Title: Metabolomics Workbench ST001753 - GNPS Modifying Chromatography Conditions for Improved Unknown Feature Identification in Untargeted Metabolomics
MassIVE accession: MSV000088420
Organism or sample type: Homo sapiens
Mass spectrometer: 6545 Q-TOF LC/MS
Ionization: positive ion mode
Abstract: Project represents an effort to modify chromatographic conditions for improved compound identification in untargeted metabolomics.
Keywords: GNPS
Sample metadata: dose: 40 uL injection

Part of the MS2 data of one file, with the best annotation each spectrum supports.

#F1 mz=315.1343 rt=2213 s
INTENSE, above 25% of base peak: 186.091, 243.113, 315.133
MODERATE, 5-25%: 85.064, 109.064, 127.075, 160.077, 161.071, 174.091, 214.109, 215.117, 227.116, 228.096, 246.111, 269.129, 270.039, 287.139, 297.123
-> Composition C17H19N2O4+; not identified further.
Peak assignments: 315.133 C17H19N2O4+ (precursor) | 297.123 C17H17N2O3+ (H2O lost) | 287.139 C16H19N2O3+ (CO lost) | 269.129 C16H17N2O2+ (CH2O2 lost) | 246.111 C14H16NO3+ (C3H3NO lost) | 243.113 C14H15N2O2+ (C3H4O2 lost) | 215.117 C13H15N2O+ | 186.091 C12H12NO+ | 174.091 C11H12NO+ | 161.071 C9H9N2O+ | 127.075 C7H11O2+ | 109.064 C7H9O+ | 85.064 C5H9O+

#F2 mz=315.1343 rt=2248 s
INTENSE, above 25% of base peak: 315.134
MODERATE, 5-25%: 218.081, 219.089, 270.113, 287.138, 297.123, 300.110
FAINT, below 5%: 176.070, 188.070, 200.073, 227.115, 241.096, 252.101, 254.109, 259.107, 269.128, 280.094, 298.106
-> C17H19N2O4+; most likely C17H18N2O4 as [M+H]+. No structure assigned.
Peak assignments: 315.134 C17H19N2O4+ (precursor) | 300.110 C16H16N2O4+• | 298.106 C17H16NO4+ (NH3 lost) | 297.123 C17H17N2O3+ (H2O lost) | 287.138 C16H19N2O3+ (CO lost) | 270.113 C16H16NO3+ (CH3NO lost) | 269.128 C16H17N2O2+ (CH2O2 lost) | 259.107 C14H15N2O3+ (C3H4O lost) | 252.101 C16H14NO2+ (CH5NO2 lost) | 241.096 C14H13N2O2+ (C3H6O2 lost) | 219.089 C12H13NO3+• | 218.081 C12H12NO3+ (C5H7NO lost) | 188.070 C11H10NO2+ | 176.070 C10H10NO2+

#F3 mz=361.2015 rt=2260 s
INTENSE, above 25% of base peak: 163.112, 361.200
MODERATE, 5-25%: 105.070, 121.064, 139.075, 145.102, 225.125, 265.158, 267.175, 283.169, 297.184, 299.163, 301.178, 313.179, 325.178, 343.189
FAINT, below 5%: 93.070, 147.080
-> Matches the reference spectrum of Cortisone. Formula C21H28O5, ion [M+H]+, structure CC12CCC(=O)C=C1CCC1C2C(=O)CC2(C)C1CCC2(O)C(=O)CO. Class: Lipids and lipid-like molecules > Steroids and steroid derivatives.
Peak assignments: 361.200 C21H29O5+ (precursor) | 343.189 C21H27O4+ (H2O lost) | 325.178 C21H25O3+ (2 H2O lost) | 313.179 C20H25O3+ (CH4O2 lost) | 299.163 C19H23O3+ (C2H6O2 lost) | 297.184 C20H25O2+ (CH2O2 + H2O lost) | 283.169 C19H23O2+ (C2H6O3 lost) | 267.175 C19H23O+ (C2H6O4 lost) | 265.158 C19H21O+ (C2H8O4 lost) | 163.112 C11H15O+ | 147.080 C10H11O+ | 145.102 C11H13+ | 139.075 C8H11O2+ | 121.064 C8H9O+ | 105.070 C8H9+ | 93.070 C7H9+

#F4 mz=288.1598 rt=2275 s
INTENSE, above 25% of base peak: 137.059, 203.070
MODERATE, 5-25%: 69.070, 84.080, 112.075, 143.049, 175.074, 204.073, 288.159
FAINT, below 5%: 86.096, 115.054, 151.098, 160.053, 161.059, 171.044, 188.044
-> Composition C17H22NO3+; not identified further. Class: Phenols.
Peak assignments: 288.159 C17H22NO3+ (precursor) | 203.070 C12H11O3+ (C5H11N lost) | 161.059 C10H9O2+ | 143.049 C10H7O+ | 137.059 C8H9O2+ | 112.075 C6H10NO+ | 86.096 C5H12N+ | 84.080 C5H10N+ | 69.070 C5H9+

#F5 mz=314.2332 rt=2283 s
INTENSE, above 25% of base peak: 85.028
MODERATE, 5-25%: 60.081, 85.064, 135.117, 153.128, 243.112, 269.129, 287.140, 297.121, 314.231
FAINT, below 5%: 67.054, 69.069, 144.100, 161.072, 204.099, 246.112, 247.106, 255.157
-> acylcarnitine; CAR 10:1; C17H31NO4; [M+H]+. The chain is known only by its carbons and double bonds.
Peak assignments: 314.231 C17H32NO4+ (precursor) | 135.117 C10H15+ | 85.064 C5H9O+ | 85.028 C4H5O2+ | 60.081 C3H10N+

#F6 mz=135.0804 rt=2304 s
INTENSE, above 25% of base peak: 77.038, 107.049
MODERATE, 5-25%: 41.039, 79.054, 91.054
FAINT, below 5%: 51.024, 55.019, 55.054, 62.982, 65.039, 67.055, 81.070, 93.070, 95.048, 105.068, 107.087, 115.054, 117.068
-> Composition C9H11O+; not identified further.
Peak assignments: 107.049 C7H7O+ (C2H4 lost) | 91.054 C7H7+ (C2H4O lost) | 79.054 C6H7+ (C3H4O lost) | 77.038 C6H5+ (C3H6O lost) | 65.039 C5H5+ (C4H6O lost) | 41.039 C3H5+ (C6H6O lost)

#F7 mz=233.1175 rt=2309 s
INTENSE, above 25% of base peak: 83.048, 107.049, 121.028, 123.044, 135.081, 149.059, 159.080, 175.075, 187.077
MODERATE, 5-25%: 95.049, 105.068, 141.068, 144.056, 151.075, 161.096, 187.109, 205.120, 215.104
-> Composition C14H17O3+; not identified further.
Peak assignments: 175.075 C11H11O2+ (C3H6O lost) | 161.096 C11H13O+ (C3H4O2 lost) | 159.080 C11H11O+ (C3H6O2 lost) | 151.075 C9H11O2+ (C5H6O lost) | 149.059 C9H9O2+ (C5H8O lost) | 144.056 C10H8O+• | 135.081 C9H11O+ (C5H6O2 lost) | 123.044 C7H7O2+ | 121.028 C7H5O2+ | 107.049 C7H7O+ | 95.049 C6H7O+ | 83.048 C5H7O+

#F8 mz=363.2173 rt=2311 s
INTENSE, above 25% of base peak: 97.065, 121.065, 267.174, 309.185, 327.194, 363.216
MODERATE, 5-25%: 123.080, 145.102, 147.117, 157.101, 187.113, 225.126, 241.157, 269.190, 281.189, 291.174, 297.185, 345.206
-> [M+H]+, C21H30O5, CC12CCC(=O)C=C1CCC1C2C(O)CC2(C)C1CCC2(O)C(=O)CO, Hydrocortisone [level 2]. Belongs to Steroids and steroid derivatives.
Peak assignments: 363.216 C21H31O5+ (precursor) | 345.206 C21H29O4+ (H2O lost) | 327.194 C21H27O3+ (2 H2O lost) | 309.185 C21H25O2+ (3 H2O lost) | 297.185 C20H25O2+ (CH6O3 lost) | 291.174 C21H23O+ (H8O4 lost) | 281.189 C20H25O+ (CH6O4 lost) | 269.190 C19H25O+ (C2H6O4 lost) | 267.174 C19H23O+ (C2H8O4 lost) | 241.157 C17H21O+ | 157.101 C12H13+ | 147.117 C11H15+ | 145.102 C11H13+ | 123.080 C8H11O+ | 121.065 C8H9O+ | 97.065 C6H9O+

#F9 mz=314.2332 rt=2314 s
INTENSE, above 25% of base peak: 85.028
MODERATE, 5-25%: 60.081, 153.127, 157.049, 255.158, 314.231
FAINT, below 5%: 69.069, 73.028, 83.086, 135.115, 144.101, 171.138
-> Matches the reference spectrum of CAR 10:1: C17H32NO4, ion [M]+. (acylcarnitine).
Peak assignments: 314.231 C17H32NO4+ (precursor) | 255.158 C14H23O4+ (C3H9N lost) | 153.127 C10H17O+ | 85.028 C4H5O2+ | 60.081 C3H10N+

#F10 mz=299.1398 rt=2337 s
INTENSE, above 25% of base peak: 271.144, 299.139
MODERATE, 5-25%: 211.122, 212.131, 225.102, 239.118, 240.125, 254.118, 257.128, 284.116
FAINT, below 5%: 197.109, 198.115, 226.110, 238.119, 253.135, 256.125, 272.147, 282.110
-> Formula only (level 4): C17H18N2O3, [M+H]+.
Peak assignments: 299.139 C17H19N2O3+ (precursor) | 284.116 C16H16N2O3+• | 271.144 C16H19N2O2+ (CO lost) | 257.128 C15H17N2O2+ (C2H2O lost) | 254.118 C16H16NO2+ (CH3NO lost) | 240.125 C15H16N2O+• | 239.118 C15H15N2O+ (C2H4O2 lost) | 225.102 C14H13N2O+ (C3H6O2 lost) | 212.131 C14H16N2+• | 211.122 C14H15N2+ (C3H4O3 lost)

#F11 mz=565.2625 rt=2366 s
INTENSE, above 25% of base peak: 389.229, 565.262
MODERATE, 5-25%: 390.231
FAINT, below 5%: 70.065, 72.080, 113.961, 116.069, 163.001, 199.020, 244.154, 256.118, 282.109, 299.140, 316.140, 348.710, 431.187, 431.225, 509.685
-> C27H42NaO11+; most likely C27H42O11 as [M+Na]+. No structure assigned. Class: Steroids and steroid derivatives.
Chance of each structure for C27H42O11 [M+Na]+: Cortolone-3-glucuronide, CC12CC(OC3OC(C(=O)O)C(O)C(O)C3O)CCC1CCC1C2C(=O)CC2(C)C1CCC2(O)C(O)CO, p=0.21 | CC12CCC(O)CC1CCC1C2C(O)CC2(C)C1CCC2(O)C(=O)COC1OC(C(=O)O)C(O)C(O)C1O, p=0.11 | CC12CCC(OC3OC(C(=O)O)C(O)C(O)C3O)CC1CCC1C2C(O)CC2(C)C1CCC2(O)C(=O)CO, p=0.08 | CC12CC(=O)C(OC3OC(C(=O)O)C(O)C(O)C3O)CC1CCC1C2C(O)CC2(C)C1CCC2(O)CCO, p=0.05 | none of these, p=0.55
Peak assignments: 565.262 C27H42NaO11+ (precursor) | 389.229 C21H34NaO5+

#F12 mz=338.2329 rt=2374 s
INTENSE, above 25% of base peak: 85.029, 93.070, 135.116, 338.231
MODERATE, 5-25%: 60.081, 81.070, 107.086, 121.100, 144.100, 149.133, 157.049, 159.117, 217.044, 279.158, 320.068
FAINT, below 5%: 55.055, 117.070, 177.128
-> Level 3: CAR 12:3 | C19H31NO4 | [M+H]+.
Peak assignments: 338.231 C19H32NO4+ (precursor) | 279.158 C16H23O4+ (C3H9N lost) | 159.117 C12H15+ | 157.049 C7H9O4+ | 149.133 C11H17+ | 135.116 C10H15+ | 121.100 C9H13+ | 117.070 C9H9+ | 107.086 C8H11+ | 93.070 C7H9+ | 85.029 C4H5O2+ | 81.070 C6H9+ | 60.081 C3H10N+

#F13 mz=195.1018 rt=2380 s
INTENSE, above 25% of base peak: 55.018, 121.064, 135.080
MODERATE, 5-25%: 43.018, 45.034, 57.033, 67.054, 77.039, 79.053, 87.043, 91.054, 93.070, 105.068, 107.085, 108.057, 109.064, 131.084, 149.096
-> Composition C11H15O3+; not identified further.
Peak assignments: 149.096 C10H13O+ (CH2O2 lost) | 135.080 C9H11O+ (C2H4O2 lost) | 121.064 C8H9O+ (C3H6O2 lost) | 109.064 C7H9O+ (C4H6O2 lost) | 107.085 C8H11+ (C3H4O3 lost) | 93.070 C7H9+ | 91.054 C7H7+ | 87.043 C4H7O2+ | 79.053 C6H7+ | 77.039 C6H5+ | 67.054 C5H7+ | 57.033 C3H5O+ | 55.018 C3H3O+ | 45.034 C2H5O+ | 43.018 C2H3O+

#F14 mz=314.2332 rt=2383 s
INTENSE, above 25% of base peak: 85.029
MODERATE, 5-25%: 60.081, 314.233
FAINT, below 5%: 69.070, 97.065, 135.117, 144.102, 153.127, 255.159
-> [M]+ of CAR 10:1, C17H32NO4; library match, given at the level the spectrum supports. Compound class: acylcarnitine.
Peak assignments: 314.233 C17H32NO4+ (precursor) | 255.159 C14H23O4+ (C3H9N lost) | 153.127 C10H17O+ | 135.117 C10H15+ | 85.029 C4H5O2+ | 60.081 C3H10N+

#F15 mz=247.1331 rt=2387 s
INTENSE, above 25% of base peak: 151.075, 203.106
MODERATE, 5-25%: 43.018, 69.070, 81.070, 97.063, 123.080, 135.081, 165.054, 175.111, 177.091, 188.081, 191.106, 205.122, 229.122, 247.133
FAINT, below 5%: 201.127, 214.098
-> Composition C15H19O3+; not identified further. Class: Benzopyrans.
Peak assignments: 247.133 C15H19O3+ (precursor) | 229.122 C15H17O2+ (H2O lost) | 205.122 C13H17O2+ (C2H2O lost) | 203.106 C13H15O2+ (C2H4O lost) | 201.127 C14H17O+ (CH2O2 lost) | 191.106 C12H15O2+ (C3H4O lost) | 177.091 C11H13O2+ (C4H6O lost) | 175.111 C12H15O+ (C3H4O2 lost) | 165.054 C9H9O3+ (C6H10 lost) | 151.075 C9H11O2+ (C6H8O lost) | 135.081 C9H11O+ | 123.080 C8H11O+ | 81.070 C6H9+ | 69.070 C5H9+ | 43.018 C2H3O+

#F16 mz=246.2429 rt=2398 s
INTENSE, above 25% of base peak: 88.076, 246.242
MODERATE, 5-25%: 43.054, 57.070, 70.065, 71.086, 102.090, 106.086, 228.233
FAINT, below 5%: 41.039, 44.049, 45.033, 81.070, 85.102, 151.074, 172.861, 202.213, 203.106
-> Composition C14H32NO2+; not identified further.
Peak assignments: 246.242 C14H32NO2+ (precursor) | 85.102 C6H13+ | 81.070 C6H9+ | 71.086 C5H11+ | 57.070 C4H9+ | 45.033 C2H5O+ | 43.054 C3H7+ | 41.039 C3H5+

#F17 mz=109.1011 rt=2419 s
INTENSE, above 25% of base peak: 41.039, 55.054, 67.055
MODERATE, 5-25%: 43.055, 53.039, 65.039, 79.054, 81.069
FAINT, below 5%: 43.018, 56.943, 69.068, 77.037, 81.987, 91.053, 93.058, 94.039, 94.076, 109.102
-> Composition C8H13+; not identified further.
Peak assignments: 109.102 C8H13+ (precursor) | 81.069 C6H9+ (C2H4 lost) | 79.054 C6H7+ (C2H6 lost) | 67.055 C5H7+ (C3H6 lost) | 65.039 C5H5+ (C3H8 lost) | 55.054 C4H7+ (C4H6 lost) | 53.039 C4H5+ (C4H8 lost) | 43.055 C3H7+ (C5H6 lost) | 41.039 C3H5+ (C5H8 lost)

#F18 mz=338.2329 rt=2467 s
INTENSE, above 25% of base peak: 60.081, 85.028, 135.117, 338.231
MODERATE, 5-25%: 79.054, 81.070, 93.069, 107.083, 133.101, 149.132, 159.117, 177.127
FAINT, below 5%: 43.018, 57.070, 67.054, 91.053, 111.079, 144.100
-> acylcarnitine; CAR 12:3; C19H31NO4; [M+H]+.
Peak assignments: 338.231 C19H32NO4+ (precursor) | 177.127 C12H17O+ | 159.117 C12H15+ | 149.132 C11H17+ | 135.117 C10H15+ | 133.101 C10H13+ | 93.069 C7H9+ | 85.028 C4H5O2+ | 81.070 C6H9+ | 79.054 C6H7+ | 60.081 C3H10N+ | 43.018 C2H3O+

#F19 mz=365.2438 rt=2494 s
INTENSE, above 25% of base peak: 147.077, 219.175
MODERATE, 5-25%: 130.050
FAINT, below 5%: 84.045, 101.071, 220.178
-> C20H33N2O4+; most likely C20H32N2O4 as [M+H]+. No structure assigned. Class: Carboxylic acids and derivatives.
Chance of each structure for C20H32N2O4 [M+H]+: CC(C)(C)c1cc(CNC(CCC(N)=O)C(=O)O)cc(C(C)(C)C)c1O (in silico), p=0.22 | none of these, p=0.78
Peak assignments: 219.175 C15H23O+ | 147.077 C5H11N2O3+ | 130.050 C5H8NO3+

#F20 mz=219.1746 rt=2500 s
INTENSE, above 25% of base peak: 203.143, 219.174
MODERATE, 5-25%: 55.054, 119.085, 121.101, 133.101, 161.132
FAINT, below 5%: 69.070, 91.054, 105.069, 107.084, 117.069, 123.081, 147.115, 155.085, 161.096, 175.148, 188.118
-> Composition C15H23O+; not identified further. Class: Benzene and substituted derivatives.
Peak assignments: 219.174 C15H23O+ (precursor) | 203.143 C14H19O+ (CH4 lost) | 175.148 C13H19+ (C2H4O lost) | 161.132 C12H17+ (C3H6O lost) | 161.096 C11H13O+ (C4H10 lost) | 133.101 C10H13+ (C5H10O lost) | 123.081 C8H11O+ (C7H12 lost) | 121.101 C9H13+ (C6H10O lost) | 119.085 C9H11+ | 105.069 C8H9+ | 91.054 C7H7+ | 55.054 C4H7+

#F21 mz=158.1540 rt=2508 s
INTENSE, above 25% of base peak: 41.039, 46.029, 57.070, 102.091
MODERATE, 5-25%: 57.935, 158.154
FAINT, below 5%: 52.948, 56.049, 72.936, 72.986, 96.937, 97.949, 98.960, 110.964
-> C9H20NO+; most likely C9H19NO as [M+H]+. No structure assigned. Class: Carboxylic acids and derivatives.
Peak assignments: 158.154 C9H20NO+ (precursor) | 102.091 C5H12NO+ (C4H8 lost) | 57.070 C4H9+ | 46.029 CH4NO+ | 41.039 C3H5+

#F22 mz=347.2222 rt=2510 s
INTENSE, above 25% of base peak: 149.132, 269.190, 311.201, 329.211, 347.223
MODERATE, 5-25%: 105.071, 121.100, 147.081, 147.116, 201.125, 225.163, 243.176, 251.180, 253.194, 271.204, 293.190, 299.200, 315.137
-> Composition C21H31O4+; not identified further. Class: Steroids and steroid derivatives.
Chance of each structure: Tetrahydrocortisone, CC12CCC(O)CC1CCC1C2C(=O)CC2(C)C1CCC2(O)C(=O)CO as [M+H-H2O]+, p=0.30 | CC12CC(=O)C(O)C=C1CCC1C2CCC2(C)C(C(=O)CO)CCC12 as [M+H]+, p=0.14 | CC12CCCC=C1CCC1C2C(=O)CC2(C)C1CCC2(O)C(=O)CO as [M+H]+, p=0.13 | 21-hydroxy-5beta-pregnane-3,11,20-trione, CC12CC(=O)C3C(CCC4CC(=O)CCC43C)C1CCC2C(=O)CO as [M+H]+, p=0.11 | none of these, p=0.32
Peak assignments: 347.223 C21H31O4+ (precursor) | 329.211 C21H29O3+ (H2O lost) | 311.201 C21H27O2+ (2 H2O lost) | 299.200 C20H27O2+ (CH4O2 lost) | 293.190 C21H25O+ (3 H2O lost) | 271.204 C19H27O+ (C2H4O3 lost) | 269.190 C19H25O+ (C2H6O3 lost) | 253.194 C19H25+ (C2H6O4 lost) | 251.180 C19H23+ (C2H8O4 lost) | 225.163 C17H21+ | 149.132 C11H17+ | 147.116 C11H15+ | 147.081 C10H11O+ | 121.100 C9H13+ | 105.071 C8H9+

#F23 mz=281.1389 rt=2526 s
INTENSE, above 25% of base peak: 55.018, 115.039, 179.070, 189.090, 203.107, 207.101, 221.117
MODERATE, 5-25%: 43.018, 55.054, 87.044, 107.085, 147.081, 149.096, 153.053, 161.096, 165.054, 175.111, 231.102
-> Composition C15H21O5+; not identified further.
Peak assignments: 231.102 C14H15O3+ (CH6O2 lost) | 221.117 C13H17O3+ (C2H4O2 lost) | 207.101 C12H15O3+ (C3H6O2 lost) | 203.107 C13H15O2+ (C2H6O3 lost) | 189.090 C12H13O2+ (C3H8O3 lost) | 179.070 C10H11O3+ | 175.111 C12H15O+ | 165.054 C9H9O3+ | 161.096 C11H13O+ | 153.053 C8H9O3+ | 149.096 C10H13O+ | 147.081 C10H11O+ | 115.039 C5H7O3+ | 107.085 C8H11+ | 87.044 C4H7O2+ | 55.054 C4H7+ | 55.018 C3H3O+ | 43.018 C2H3O+

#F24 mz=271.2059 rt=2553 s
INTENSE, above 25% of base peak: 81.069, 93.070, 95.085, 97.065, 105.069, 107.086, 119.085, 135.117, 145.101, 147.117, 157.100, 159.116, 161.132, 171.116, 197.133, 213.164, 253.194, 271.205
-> Composition C19H27O+; not identified further. Class: Steroids and steroid derivatives.
Chance of each structure: Dehydroepiandrosterone, CC12CCC3C(CC=C4CC(O)CCC43C)C1CCC2=O as [M+H-H2O]+, p=0.30 | CC12CCCC=C1CCC1C2=CCC2(C)C(=O)CCC12 as [M+H]+, p=0.07 | CC12CCC3C(C(O)C=C4CCCCC43C)C1CCC2=O as [M+H-H2O]+, p=0.05 | CC12CCC3C(CC=C4CCCC(O)C43C)C1CCC2=O as [M+H-H2O]+, p=0.04 | CC12CCC3C(CC=C4CCC(O)CC43C)C1CCC2=O as [M+H-H2O]+, p=0.03 | none of these, p=0.51
Peak assignments: 271.205 C19H27O+ (precursor) | 253.194 C19H25+ (H2O lost) | 213.164 C16H21+ (C3H6O lost) | 197.133 C15H17+ (C4H10O lost) | 171.116 C13H15+ | 161.132 C12H17+ | 159.116 C12H15+ | 157.100 C12H13+ | 147.117 C11H15+ | 145.101 C11H13+ | 135.117 C10H15+ | 119.085 C9H11+ | 107.086 C8H11+ | 105.069 C8H9+ | 97.065 C6H9O+ | 95.085 C7H11+ | 93.070 C7H9+ | 81.069 C6H9+

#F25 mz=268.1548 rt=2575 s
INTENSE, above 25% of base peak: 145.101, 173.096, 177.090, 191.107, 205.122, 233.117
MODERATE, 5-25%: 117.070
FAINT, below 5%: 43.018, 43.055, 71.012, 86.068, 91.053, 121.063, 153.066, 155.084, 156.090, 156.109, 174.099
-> C14H22NO4+; most likely C14H18O4 as [M+NH4]+. No structure assigned.
Chance of each structure for C14H18O4 [M+NH4]+: COC(=O)C(C)c1ccc(CC(C)C(=O)O)cc1 (in silico), p=0.20 | none of these, p=0.80
Peak assignments: 233.117 C14H17O3+ (H2O + NH3 lost) | 205.122 C13H17O2+ (CH5NO2 lost) | 191.107 C12H15O2+ (C2H7NO2 lost) | 177.090 C11H13O2+ (C3H9NO2 lost) | 173.096 C12H13O+ (C2H9NO3 lost) | 145.101 C11H13+ | 117.070 C9H9+

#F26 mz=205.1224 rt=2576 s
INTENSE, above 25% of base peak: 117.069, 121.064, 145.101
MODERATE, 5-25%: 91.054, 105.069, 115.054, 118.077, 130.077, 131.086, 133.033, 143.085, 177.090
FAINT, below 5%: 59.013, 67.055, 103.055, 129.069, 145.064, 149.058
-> Composition C13H17O2+; not identified further.
Peak assignments: 177.090 C11H13O2+ (C2H4 lost) | 145.101 C11H13+ (C2H4O2 lost) | 145.064 C10H9O+ (C3H8O lost) | 143.085 C11H11+ (C2H6O2 lost) | 131.086 C10H11+ (C3H6O2 lost) | 121.064 C8H9O+ (C5H8O lost) | 118.077 C9H10+• | 117.069 C9H9+ (C4H8O2 lost) | 115.054 C9H7+ (C4H10O2 lost) | 105.069 C8H9+ | 91.054 C7H7+

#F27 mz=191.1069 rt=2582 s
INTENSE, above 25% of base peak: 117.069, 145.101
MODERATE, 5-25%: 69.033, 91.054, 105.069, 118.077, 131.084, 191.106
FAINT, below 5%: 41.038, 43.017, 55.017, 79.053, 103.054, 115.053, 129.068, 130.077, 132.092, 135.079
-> Composition C12H15O2+; not identified further.
Peak assignments: 191.106 C12H15O2+ (precursor) | 145.101 C11H13+ (CH2O2 lost) | 118.077 C9H10+• | 117.069 C9H9+ (C3H6O2 lost) | 105.069 C8H9+ (C4H6O2 lost) | 91.054 C7H7+ | 69.033 C4H5O+

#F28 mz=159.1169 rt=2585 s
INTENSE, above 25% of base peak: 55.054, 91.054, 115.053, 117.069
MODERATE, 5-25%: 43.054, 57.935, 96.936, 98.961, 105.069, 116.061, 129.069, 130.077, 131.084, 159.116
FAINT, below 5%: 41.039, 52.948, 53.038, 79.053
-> Composition C12H15+; not identified further.
Peak assignments: 159.116 C12H15+ (precursor) | 131.084 C10H11+ (C2H4 lost) | 129.069 C10H9+ (C2H6 lost) | 117.069 C9H9+ (C3H6 lost) | 115.053 C9H7+ (C3H8 lost) | 105.069 C8H9+ (C4H6 lost) | 91.054 C7H7+ (C5H8 lost) | 55.054 C4H7+ | 43.054 C3H7+

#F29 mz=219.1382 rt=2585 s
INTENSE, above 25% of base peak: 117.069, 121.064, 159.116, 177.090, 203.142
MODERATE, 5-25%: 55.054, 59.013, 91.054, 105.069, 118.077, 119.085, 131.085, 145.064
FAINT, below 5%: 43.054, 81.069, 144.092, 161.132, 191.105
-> Composition C14H19O2+; not identified further.
Peak assignments: 177.090 C11H13O2+ (C3H6 lost) | 159.116 C12H15+ (C2H4O2 lost) | 145.064 C10H9O+ (C4H10O lost) | 131.085 C10H11+ (C4H8O2 lost) | 121.064 C8H9O+ (C6H10O lost) | 119.085 C9H11+ | 118.077 C9H10+• | 117.069 C9H9+ | 105.069 C8H9+ | 91.054 C7H7+ | 81.069 C6H9+ | 59.013 C2H3O2+ | 55.054 C4H7+ | 43.054 C3H7+
